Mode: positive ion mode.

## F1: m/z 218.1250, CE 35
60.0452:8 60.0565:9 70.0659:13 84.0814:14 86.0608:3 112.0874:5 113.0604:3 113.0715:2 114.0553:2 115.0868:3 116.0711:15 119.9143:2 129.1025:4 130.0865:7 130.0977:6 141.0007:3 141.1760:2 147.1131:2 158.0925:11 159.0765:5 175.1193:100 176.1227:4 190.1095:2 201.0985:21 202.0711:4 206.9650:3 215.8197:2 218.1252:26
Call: C7H16N5O3+; most likely C7H15N5O3 as [M+H]+. No structure assigned. Likely class: Carboxylic acids and derivatives. tR 663 s.
Peak assignments: 218.1252: precursor; 201.0985: C7H13N4O3+ loss of NH3; 175.1193: C6H15N4O2+ loss of HNCO; 159.0765: C6H11N2O3+ loss of CH5N3; 158.0925: C6H12N3O2+ loss of CH4N2O; 130.0977: C5H12N3O+ loss of C2H4N2O2; 129.1025: C6H13N2O+ loss of CH3N3O2; 116.0711: C5H10NO2+ loss of C2H6N4O; 112.0874: C5H10N3+ loss of C2H6N2O3; 84.0814: C5H10N+ loss of C2H6N4O3; 70.0659: C4H8N+ loss of C3H8N4O3; 60.0452: C2H6NO+ loss of C5H10N4O2
Possible structures for C7H15N5O3 [M+H]+ (probability): NC(=O)NC(CCCN=C(N)N)C(=O)O, p=0.49; other, p=0.51

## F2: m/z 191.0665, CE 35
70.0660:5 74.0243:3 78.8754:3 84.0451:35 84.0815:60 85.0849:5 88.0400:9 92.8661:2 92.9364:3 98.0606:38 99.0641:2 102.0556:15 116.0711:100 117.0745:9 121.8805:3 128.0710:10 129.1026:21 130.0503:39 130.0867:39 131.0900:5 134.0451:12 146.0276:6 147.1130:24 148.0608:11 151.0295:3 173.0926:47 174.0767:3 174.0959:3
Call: C6H11N2O5+; most likely C6H10N2O5 as [M+H]+. No structure assigned. tR 663 s.
Peak assignments: 148.0608: C5H10NO4+ loss of HNCO; 134.0451: C4H8NO4+ loss of C2H3NO; 130.0503: C5H8NO3+ loss of CH3NO2; 116.0711: C5H10NO2+ loss of CHNO3; 102.0556: C4H8NO2+ loss of C2H3NO3; 98.0606: C5H8NO+ loss of CH3NO4; 88.0400: C3H6NO2+ loss of C3H5NO3; 84.0815: C5H10N+ loss of CHNO5; 84.0451: C4H6NO+ loss of C2H5NO4; 70.0660: C4H8N+ loss of C2H3NO5
Possible structures for C6H10N2O5 [M+H]+ (probability): N-carbamyl-glutamine, NC(=O)NC(CCC(=O)O)C(=O)O, p=0.46; Glycyl-dl-aspartic acid, NCC(=O)NC(CC(=O)O)C(=O)O, p=0.19; other, p=0.35

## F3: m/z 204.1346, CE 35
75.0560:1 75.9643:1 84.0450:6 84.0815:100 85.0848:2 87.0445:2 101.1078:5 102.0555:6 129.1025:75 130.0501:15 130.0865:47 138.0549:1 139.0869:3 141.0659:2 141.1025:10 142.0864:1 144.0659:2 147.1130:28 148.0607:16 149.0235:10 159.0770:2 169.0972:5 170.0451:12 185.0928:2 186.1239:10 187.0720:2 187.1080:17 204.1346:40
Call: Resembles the [M+H]+ spectrum of N2-Formyl Lysine (NCCCCC(N=CO)C(=O)O, m/z 175.1077); the precursor differs by +CH3N. That gives C8H17N3O3 ([M+H]+). The scaffold is a hypothesis. tR 664 s.
Peak assignments: 204.1346: precursor; 187.1080: C8H15N2O3+ loss of NH3; 186.1239: C8H16N3O2+ loss of H2O; 169.0972: C8H13N2O2+ loss of H2O + NH3; 147.1130: C6H15N2O2+ loss of C2H3NO; 141.1025: C7H13N2O+ loss of CH5NO2; 130.0865: C6H12NO2+ loss of C2H6N2O; 129.1025: C6H13N2O+ loss of C2H5NO2; 101.1078: C5H13N2+ loss of C3H5NO3; 84.0815: C5H10N+ loss of C3H8N2O3

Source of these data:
Organism: Bacteroides thetaiotaomicron
MS platform: Thermo Q-Exactive HF
Preparation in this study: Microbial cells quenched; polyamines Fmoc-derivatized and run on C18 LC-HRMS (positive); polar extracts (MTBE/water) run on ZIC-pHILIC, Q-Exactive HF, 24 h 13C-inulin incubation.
Strain: ATCC 29148
Time: 24 h
Material: microbial cells
Method: HILIC-HRMS
Treatment: 13C-labelled inulin tracer
Title: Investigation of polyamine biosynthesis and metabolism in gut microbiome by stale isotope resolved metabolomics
